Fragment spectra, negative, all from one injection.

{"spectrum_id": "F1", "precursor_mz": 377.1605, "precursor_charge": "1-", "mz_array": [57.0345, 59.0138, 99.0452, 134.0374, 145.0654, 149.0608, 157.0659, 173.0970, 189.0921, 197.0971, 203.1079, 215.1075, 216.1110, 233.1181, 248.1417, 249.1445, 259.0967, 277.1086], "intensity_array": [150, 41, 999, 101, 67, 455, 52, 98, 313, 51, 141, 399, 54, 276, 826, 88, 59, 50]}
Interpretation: Likely formula C20H26O7 ([M-H]-, ion C20H25O7-). Collision energy 27.5.
Peak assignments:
57.0345: C3H5O-
59.0138: C2H3O2-
99.0452: C5H7O2-
134.0374: C8H6O2-•
145.0654: C10H9O-
149.0608: C9H9O2-
157.0659: C11H9O-
173.0970: C12H13O-
189.0921: C12H13O2-
197.0971: C14H13O-
203.1079: C13H15O2-
215.1075: C14H15O2-
233.1181: C14H17O3-
248.1417: C15H20O3-•
277.1086: C15H17O5-

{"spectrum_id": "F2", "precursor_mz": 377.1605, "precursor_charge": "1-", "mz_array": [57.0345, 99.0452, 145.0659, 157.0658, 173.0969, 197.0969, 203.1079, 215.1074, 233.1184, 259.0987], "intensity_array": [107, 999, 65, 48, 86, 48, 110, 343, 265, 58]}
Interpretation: Likely formula C20H26O7 ([M-H]-, ion C20H25O7-). Collision energy 27.5.
Peak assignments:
57.0345: C3H5O-
99.0452: C5H7O2-
145.0659: C10H9O-
157.0658: C11H9O-
173.0969: C12H13O-
197.0969: C14H13O-
203.1079: C13H15O2-
215.1074: C14H15O2-
233.1184: C14H17O3-
259.0987: C15H15O4-

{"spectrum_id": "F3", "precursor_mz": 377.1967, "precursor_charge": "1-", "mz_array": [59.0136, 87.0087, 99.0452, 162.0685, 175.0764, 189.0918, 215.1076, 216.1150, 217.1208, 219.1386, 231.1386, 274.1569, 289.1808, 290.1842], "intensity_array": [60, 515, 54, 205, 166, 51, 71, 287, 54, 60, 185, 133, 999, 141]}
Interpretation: Ion formula C21H29O6-; adduct and structure open. Collision energy 27.5.
Peak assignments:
59.0136: C2H3O2-
87.0087: C3H3O3-
99.0452: C5H7O2-
162.0685: C10H10O2-•
175.0764: C11H11O2-
189.0918: C12H13O2-
215.1076: C14H15O2-
289.1808: C18H25O3- loss of C3H4O3

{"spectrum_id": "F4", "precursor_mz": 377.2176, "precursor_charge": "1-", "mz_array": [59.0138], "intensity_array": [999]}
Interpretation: Likely formula C18H34O8 ([M-H]-, ion C18H33O8-). Collision energy 27.5.
Peak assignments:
59.0138: C2H3O2-

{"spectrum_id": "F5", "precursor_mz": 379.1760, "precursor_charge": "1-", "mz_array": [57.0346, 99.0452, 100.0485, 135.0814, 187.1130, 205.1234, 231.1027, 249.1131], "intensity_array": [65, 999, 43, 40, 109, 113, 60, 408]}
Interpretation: Likely formula C20H28O7 ([M-H]-, ion C20H27O7-). Likely class: Prenol lipids. Collision energy 27.5.
Peak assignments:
57.0346: C3H5O-
99.0452: C5H7O2-
135.0814: C9H11O-
187.1130: C13H15O-
205.1234: C13H17O2-
231.1027: C14H15O3-
249.1131: C14H17O4-

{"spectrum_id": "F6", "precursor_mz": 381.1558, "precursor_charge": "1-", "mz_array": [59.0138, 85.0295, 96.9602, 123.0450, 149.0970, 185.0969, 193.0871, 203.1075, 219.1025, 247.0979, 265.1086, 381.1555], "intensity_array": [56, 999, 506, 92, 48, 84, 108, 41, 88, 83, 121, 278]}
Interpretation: Likely formula C19H26O8 ([M-H]-, ion C19H25O8-). Collision energy 27.5.
Peak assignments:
59.0138: C2H3O2-
85.0295: C4H5O2-
123.0450: C7H7O2-
149.0970: C10H13O-
185.0969: C13H13O-
193.0871: C11H13O3-
203.1075: C13H15O2-
219.1025: C13H15O3-
247.0979: C14H15O4-
265.1086: C14H17O5-
381.1555: C19H25O8- precursor

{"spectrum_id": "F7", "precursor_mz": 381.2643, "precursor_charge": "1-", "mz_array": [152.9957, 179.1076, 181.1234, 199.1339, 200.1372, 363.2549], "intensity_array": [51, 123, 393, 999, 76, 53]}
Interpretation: Ion formula C22H37O5-; adduct and structure open. Collision energy 27.5.
Peak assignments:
179.1076: C11H15O2-
181.1234: C11H17O2-
199.1339: C11H19O3-
363.2549: C22H35O4- loss of H2O

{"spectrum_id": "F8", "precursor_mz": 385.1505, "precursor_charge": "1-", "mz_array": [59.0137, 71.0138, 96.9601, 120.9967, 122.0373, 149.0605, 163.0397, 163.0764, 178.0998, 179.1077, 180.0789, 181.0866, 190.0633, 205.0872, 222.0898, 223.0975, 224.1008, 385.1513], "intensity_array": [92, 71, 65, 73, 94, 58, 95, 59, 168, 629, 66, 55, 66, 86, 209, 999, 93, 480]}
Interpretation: Likely formula C18H26O9 ([M-H]-, ion C18H25O9-). Collision energy 27.5.
Peak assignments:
59.0137: C2H3O2-
71.0138: C3H3O2-
149.0605: C9H9O2-
163.0397: C9H7O3-
163.0764: C10H11O2-
178.0998: C11H14O2-•
179.1077: C11H15O2-
181.0866: C10H13O3-
205.0872: C12H13O3-
222.0898: C12H14O4-•
223.0975: C12H15O4-
385.1513: C18H25O9- precursor

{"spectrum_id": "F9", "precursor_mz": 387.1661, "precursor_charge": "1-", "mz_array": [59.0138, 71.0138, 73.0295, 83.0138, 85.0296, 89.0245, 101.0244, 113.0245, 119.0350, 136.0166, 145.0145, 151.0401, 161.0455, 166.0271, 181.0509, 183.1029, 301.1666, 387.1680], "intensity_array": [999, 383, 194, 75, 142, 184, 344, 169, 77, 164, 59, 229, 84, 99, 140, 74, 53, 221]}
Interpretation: Likely formula C18H28O9 ([M-H]-, ion C18H27O9-). Collision energy 27.5.
Peak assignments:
59.0138: C2H3O2-
71.0138: C3H3O2-
73.0295: C3H5O2-
83.0138: C4H3O2-
85.0296: C4H5O2-
89.0245: C3H5O3-
101.0244: C4H5O3-
113.0245: C5H5O3-
119.0350: C4H7O4-
136.0166: C7H4O3-•
145.0145: C5H5O5-
151.0401: C8H7O3-
161.0455: C6H9O5-
181.0509: C9H9O4-
183.1029: C10H15O3-
301.1666: C15H25O6- loss of C3H2O3
387.1680: C18H27O9- precursor
Candidates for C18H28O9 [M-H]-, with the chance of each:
CC(=O)OCC1OC(OCC=C(C)CCC=C(C)C(=O)O)C(O)C(O)C1O (in silico) (0.19)
CC(=O)OCC1OC(OCC(C)=CCCC(C)=CC(=O)O)C(O)C(O)C1O (in silico) (0.04)
other (0.77)

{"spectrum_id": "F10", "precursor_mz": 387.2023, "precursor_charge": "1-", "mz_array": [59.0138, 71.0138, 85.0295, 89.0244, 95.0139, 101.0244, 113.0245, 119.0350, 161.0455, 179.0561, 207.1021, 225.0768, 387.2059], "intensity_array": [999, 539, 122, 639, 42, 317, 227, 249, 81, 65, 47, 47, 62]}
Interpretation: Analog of 2-(6-hydroxy-2,6-dimethylocta-2,7-dienoxy)-6-(hydroxymethyl)oxane-3,4,5-triol (C=CC(C)(O)CCC=C(C)COC1OC(CO)C(O)C(O)C1O); mass difference +56.0262, +C3H4O. (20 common, 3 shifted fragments) So [M-H]- of C19H32O8. Collision energy 27.5.
Peak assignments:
59.0138: C2H3O2-
71.0138: C3H3O2-
85.0295: C4H5O2-
89.0244: C3H5O3-
95.0139: C5H3O2-
101.0244: C4H5O3-
113.0245: C5H5O3-
119.0350: C4H7O4-
161.0455: C6H9O5-
387.2059: C19H31O8- precursor

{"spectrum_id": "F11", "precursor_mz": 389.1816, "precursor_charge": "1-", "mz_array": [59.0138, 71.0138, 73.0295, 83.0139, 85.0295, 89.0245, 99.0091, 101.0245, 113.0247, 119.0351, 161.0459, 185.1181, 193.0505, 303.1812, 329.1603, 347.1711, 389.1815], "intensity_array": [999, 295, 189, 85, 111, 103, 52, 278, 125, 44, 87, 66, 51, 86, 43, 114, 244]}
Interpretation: Likely formula C18H30O9 ([M-H]-, ion C18H29O9-). Collision energy 27.5.
Peak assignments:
59.0138: C2H3O2-
71.0138: C3H3O2-
73.0295: C3H5O2-
83.0139: C4H3O2-
85.0295: C4H5O2-
89.0245: C3H5O3-
99.0091: C4H3O3-
101.0245: C4H5O3-
113.0247: C5H5O3-
119.0351: C4H7O4-
161.0459: C6H9O5-
185.1181: C10H17O3-
193.0505: C10H9O4-
303.1812: C15H27O6- loss of C3H2O3
389.1815: C18H29O9- precursor

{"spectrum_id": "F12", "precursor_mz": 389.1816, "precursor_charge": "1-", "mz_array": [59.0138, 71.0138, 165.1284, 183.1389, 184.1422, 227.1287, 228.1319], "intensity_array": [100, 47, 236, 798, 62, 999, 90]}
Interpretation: Likely formula C18H30O9 ([M-H]-, ion C18H29O9-). Collision energy 27.5.
Peak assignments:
59.0138: C2H3O2-
71.0138: C3H3O2-
165.1284: C11H17O-
183.1389: C11H19O2-
227.1287: C12H19O4-

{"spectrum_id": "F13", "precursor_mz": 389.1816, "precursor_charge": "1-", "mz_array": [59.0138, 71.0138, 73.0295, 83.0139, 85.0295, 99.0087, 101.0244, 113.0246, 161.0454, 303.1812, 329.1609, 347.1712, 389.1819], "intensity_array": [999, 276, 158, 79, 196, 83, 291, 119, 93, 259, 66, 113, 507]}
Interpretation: Likely formula C18H30O9 ([M-H]-, ion C18H29O9-). Collision energy 27.5.
Peak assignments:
59.0138: C2H3O2-
71.0138: C3H3O2-
73.0295: C3H5O2-
83.0139: C4H3O2-
85.0295: C4H5O2-
99.0087: C4H3O3-
101.0244: C4H5O3-
113.0246: C5H5O3-
161.0454: C6H9O5-
329.1609: C16H25O7- loss of C2H4O2
347.1712: C16H27O8- loss of C2H2O
389.1819: C18H29O9- precursor

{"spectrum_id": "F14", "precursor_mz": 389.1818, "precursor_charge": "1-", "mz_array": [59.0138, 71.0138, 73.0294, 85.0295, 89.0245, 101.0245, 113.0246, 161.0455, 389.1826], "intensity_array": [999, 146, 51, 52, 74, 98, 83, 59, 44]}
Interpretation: Ion formula C18H29O9-; adduct and structure open. Collision energy 27.5.
Peak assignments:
59.0138: C2H3O2-
71.0138: C3H3O2-
73.0294: C3H5O2-
85.0295: C4H5O2-
89.0245: C3H5O3-
101.0245: C4H5O3-
113.0246: C5H5O3-
161.0455: C6H9O5-
389.1826: C18H29O9- precursor

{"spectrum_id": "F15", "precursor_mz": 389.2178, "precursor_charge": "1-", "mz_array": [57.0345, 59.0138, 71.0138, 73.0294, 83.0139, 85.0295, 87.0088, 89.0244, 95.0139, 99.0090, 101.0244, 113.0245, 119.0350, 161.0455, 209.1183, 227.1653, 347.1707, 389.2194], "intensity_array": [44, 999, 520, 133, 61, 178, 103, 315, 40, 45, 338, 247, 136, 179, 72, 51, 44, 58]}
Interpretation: Likely formula C19H34O8 ([M-H]-, ion C19H33O8-). Collision energy 27.5.
Peak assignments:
57.0345: C3H5O-
59.0138: C2H3O2-
71.0138: C3H3O2-
73.0294: C3H5O2-
83.0139: C4H3O2-
85.0295: C4H5O2-
87.0088: C3H3O3-
89.0244: C3H5O3-
95.0139: C5H3O2-
99.0090: C4H3O3-
101.0244: C4H5O3-
113.0245: C5H5O3-
119.0350: C4H7O4-
161.0455: C6H9O5-
209.1183: C12H17O3-
227.1653: C13H23O3-
389.2194: C19H33O8- precursor

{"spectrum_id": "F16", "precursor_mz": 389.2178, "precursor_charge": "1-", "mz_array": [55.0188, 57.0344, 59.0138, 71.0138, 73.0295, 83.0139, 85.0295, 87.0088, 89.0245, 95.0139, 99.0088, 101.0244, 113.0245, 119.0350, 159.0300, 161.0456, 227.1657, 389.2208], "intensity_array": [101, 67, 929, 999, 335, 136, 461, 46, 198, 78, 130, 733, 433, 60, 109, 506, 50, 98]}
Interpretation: Likely formula C19H34O8 ([M-H]-, ion C19H33O8-). Likely class: Prenol lipids. Collision energy 27.5.
Peak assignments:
55.0188: C3H3O-
57.0344: C3H5O-
59.0138: C2H3O2-
71.0138: C3H3O2-
73.0295: C3H5O2-
83.0139: C4H3O2-
85.0295: C4H5O2-
87.0088: C3H3O3-
89.0245: C3H5O3-
95.0139: C5H3O2-
99.0088: C4H3O3-
101.0244: C4H5O3-
113.0245: C5H5O3-
119.0350: C4H7O4-
159.0300: C6H7O5-
161.0456: C6H9O5-
227.1657: C13H23O3-
389.2208: C19H33O8- precursor

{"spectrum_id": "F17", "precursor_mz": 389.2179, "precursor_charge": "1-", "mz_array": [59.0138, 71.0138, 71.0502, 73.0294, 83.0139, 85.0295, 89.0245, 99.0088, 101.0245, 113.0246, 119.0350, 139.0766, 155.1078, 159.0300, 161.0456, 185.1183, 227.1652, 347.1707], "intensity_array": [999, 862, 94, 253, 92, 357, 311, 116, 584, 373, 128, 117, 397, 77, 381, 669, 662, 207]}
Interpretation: Ion formula C19H33O8-; adduct and structure open. Collision energy 27.5.
Peak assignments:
59.0138: C2H3O2-
71.0138: C3H3O2-
71.0502: C4H7O-
73.0294: C3H5O2-
83.0139: C4H3O2-
85.0295: C4H5O2-
89.0245: C3H5O3-
99.0088: C4H3O3-
101.0245: C4H5O3-
113.0246: C5H5O3-
119.0350: C4H7O4-
139.0766: C8H11O2-
155.1078: C9H15O2-
159.0300: C6H7O5-
161.0456: C6H9O5-
185.1183: C10H17O3-
227.1652: C13H23O3-

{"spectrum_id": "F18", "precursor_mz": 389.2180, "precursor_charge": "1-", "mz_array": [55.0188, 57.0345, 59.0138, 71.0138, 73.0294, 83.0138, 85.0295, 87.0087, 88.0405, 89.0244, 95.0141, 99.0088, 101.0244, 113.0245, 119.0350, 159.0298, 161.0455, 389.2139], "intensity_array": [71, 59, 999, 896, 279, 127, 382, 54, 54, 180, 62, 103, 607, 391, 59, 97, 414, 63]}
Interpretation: Likely formula C19H34O8 ([M-H]-, ion C19H33O8-). Likely class: Prenol lipids. Collision energy 27.5.
Peak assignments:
55.0188: C3H3O-
57.0345: C3H5O-
59.0138: C2H3O2-
71.0138: C3H3O2-
73.0294: C3H5O2-
83.0138: C4H3O2-
85.0295: C4H5O2-
87.0087: C3H3O3-
89.0244: C3H5O3-
95.0141: C5H3O2-
99.0088: C4H3O3-
101.0244: C4H5O3-
113.0245: C5H5O3-
119.0350: C4H7O4-
159.0298: C6H7O5-
161.0455: C6H9O5-

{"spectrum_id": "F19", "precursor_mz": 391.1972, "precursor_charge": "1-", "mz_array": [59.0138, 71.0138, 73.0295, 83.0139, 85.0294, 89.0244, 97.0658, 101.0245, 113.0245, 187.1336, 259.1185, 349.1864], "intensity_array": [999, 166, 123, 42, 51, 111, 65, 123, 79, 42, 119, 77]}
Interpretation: Ion formula C18H31O9-; adduct and structure open. Collision energy 27.5.
Peak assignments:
59.0138: C2H3O2-
71.0138: C3H3O2-
73.0295: C3H5O2-
83.0139: C4H3O2-
85.0294: C4H5O2-
89.0244: C3H5O3-
97.0658: C6H9O-
101.0245: C4H5O3-
113.0245: C5H5O3-
187.1336: C10H19O3-

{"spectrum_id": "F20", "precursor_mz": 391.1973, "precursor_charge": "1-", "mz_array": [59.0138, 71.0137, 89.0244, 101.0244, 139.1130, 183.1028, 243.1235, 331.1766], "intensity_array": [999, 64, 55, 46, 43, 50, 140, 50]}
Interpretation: Ion formula C18H31O9-; adduct and structure open. Collision energy 27.5.
Peak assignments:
59.0138: C2H3O2-
71.0137: C3H3O2-
89.0244: C3H5O3-
101.0244: C4H5O3-
139.1130: C9H15O-
183.1028: C10H15O3-
331.1766: C16H27O7- loss of C2H4O2

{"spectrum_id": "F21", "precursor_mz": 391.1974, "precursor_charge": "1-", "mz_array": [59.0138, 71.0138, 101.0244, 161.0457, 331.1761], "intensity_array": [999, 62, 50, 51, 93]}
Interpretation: Ion formula C18H31O9-; adduct and structure open. Likely class: Fatty Acyls. Collision energy 27.5.
Peak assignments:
59.0138: C2H3O2-
71.0138: C3H3O2-
101.0244: C4H5O3-
161.0457: C6H9O5-

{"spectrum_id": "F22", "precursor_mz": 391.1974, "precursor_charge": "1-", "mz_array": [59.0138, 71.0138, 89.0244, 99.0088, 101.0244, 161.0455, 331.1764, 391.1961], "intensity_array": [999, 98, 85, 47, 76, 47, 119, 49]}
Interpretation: Ion formula C18H31O9-; adduct and structure open. Collision energy 27.5.
Peak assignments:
59.0138: C2H3O2-
71.0138: C3H3O2-
89.0244: C3H5O3-
99.0088: C4H3O3-
101.0244: C4H5O3-
161.0455: C6H9O5-
331.1764: C16H27O7- loss of C2H4O2
391.1961: C18H31O9- precursor

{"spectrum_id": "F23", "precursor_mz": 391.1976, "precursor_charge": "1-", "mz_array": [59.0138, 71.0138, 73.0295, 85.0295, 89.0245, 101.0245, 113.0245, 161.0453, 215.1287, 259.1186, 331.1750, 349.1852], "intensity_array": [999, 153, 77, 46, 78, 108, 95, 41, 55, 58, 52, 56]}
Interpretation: Ion formula C18H31O9-; adduct and structure open. Collision energy 27.5.
Peak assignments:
59.0138: C2H3O2-
71.0138: C3H3O2-
73.0295: C3H5O2-
85.0295: C4H5O2-
89.0245: C3H5O3-
101.0245: C4H5O3-
113.0245: C5H5O3-
161.0453: C6H9O5-
215.1287: C11H19O4-
259.1186: C12H19O6-

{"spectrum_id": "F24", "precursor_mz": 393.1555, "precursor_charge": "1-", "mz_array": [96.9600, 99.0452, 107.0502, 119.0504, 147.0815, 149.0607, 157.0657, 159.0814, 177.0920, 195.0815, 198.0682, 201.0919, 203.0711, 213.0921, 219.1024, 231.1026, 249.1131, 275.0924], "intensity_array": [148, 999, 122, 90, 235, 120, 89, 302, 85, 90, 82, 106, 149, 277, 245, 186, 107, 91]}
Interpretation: Likely formula C20H26O8 ([M-H]-, ion C20H25O8-). Collision energy 27.5.
Peak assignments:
99.0452: C5H7O2-
107.0502: C7H7O-
119.0504: C8H7O-
147.0815: C10H11O-
149.0607: C9H9O2-
157.0657: C11H9O-
159.0814: C11H11O-
177.0920: C11H13O2-
195.0815: C14H11O-
201.0919: C13H13O2-
203.0711: C12H11O3-
213.0921: C14H13O2-
219.1024: C13H15O3-
231.1026: C14H15O3-
249.1131: C14H17O4-
275.0924: C15H15O5-

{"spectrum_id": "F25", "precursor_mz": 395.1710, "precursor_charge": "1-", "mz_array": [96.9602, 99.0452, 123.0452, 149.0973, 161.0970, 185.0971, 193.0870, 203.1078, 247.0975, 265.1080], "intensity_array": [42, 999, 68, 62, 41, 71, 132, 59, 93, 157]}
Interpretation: Likely formula C20H28O8 ([M-H]-, ion C20H27O8-). Collision energy 27.5.
Peak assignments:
99.0452: C5H7O2-
123.0452: C7H7O2-
149.0973: C10H13O-
161.0970: C11H13O-
185.0971: C13H13O-
193.0870: C11H13O3-
203.1078: C13H15O2-
247.0975: C14H15O4-
265.1080: C14H17O5-

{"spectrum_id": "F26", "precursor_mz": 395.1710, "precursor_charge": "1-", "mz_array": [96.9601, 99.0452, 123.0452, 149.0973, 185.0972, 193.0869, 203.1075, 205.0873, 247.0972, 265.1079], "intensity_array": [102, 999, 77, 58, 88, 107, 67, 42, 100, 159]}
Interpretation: Likely formula C20H28O8 ([M-H]-, ion C20H27O8-). Collision energy 27.5.
Peak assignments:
99.0452: C5H7O2-
123.0452: C7H7O2-
149.0973: C10H13O-
185.0972: C13H13O-
193.0869: C11H13O3-
203.1075: C13H15O2-
205.0873: C12H13O3-

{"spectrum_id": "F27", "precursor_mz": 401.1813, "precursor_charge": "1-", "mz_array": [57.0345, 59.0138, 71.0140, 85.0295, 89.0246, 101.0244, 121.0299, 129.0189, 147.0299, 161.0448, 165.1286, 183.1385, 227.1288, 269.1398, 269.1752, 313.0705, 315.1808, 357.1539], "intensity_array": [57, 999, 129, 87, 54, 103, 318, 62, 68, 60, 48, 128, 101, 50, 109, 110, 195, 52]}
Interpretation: Ion formula C19H29O9-; adduct and structure open. Collision energy 27.5.
Peak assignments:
57.0345: C3H5O-
59.0138: C2H3O2-
71.0140: C3H3O2-
85.0295: C4H5O2-
89.0246: C3H5O3-
101.0244: C4H5O3-
121.0299: C7H5O2-
129.0189: C5H5O4-
147.0299: C5H7O5-
165.1286: C11H17O-
227.1288: C12H19O4-
269.1398: C14H21O5-

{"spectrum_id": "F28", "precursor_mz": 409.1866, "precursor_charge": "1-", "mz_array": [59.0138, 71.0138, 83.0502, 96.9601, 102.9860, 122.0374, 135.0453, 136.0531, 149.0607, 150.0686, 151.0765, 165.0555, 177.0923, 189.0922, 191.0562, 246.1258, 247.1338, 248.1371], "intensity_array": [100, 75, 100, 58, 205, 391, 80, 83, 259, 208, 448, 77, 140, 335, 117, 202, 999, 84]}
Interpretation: Likely formula C21H30O8 ([M-H]-, ion C21H29O8-). Collision energy 27.5.
Peak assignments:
59.0138: C2H3O2-
71.0138: C3H3O2-
83.0502: C5H7O-
122.0374: C7H6O2-•
135.0453: C8H7O2-
149.0607: C9H9O2-
150.0686: C9H10O2-•
151.0765: C9H11O2-
165.0555: C9H9O3-
177.0923: C11H13O2-
189.0922: C12H13O2-
191.0562: C7H11O6-
247.1338: C15H19O3-

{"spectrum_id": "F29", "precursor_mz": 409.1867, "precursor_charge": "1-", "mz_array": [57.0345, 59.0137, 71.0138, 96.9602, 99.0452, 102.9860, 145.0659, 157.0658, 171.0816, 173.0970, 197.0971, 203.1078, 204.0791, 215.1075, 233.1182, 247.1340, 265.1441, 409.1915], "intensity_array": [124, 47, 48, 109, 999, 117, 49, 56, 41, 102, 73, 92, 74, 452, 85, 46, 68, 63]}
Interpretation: Likely formula C21H30O8 ([M-H]-, ion C21H29O8-). Collision energy 27.5.
Peak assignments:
57.0345: C3H5O-
59.0137: C2H3O2-
71.0138: C3H3O2-
99.0452: C5H7O2-
145.0659: C10H9O-
157.0658: C11H9O-
171.0816: C12H11O-
173.0970: C12H13O-
197.0971: C14H13O-
203.1078: C13H15O2-
215.1075: C14H15O2-
233.1182: C14H17O3-
247.1340: C15H19O3-
409.1915: C21H29O8- precursor

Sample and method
Study organism: Helianthus annuus
Instrument: Q Exactive
Project: Reference metabolome of Helianthus annuus, several tissues, redundant spectra removed
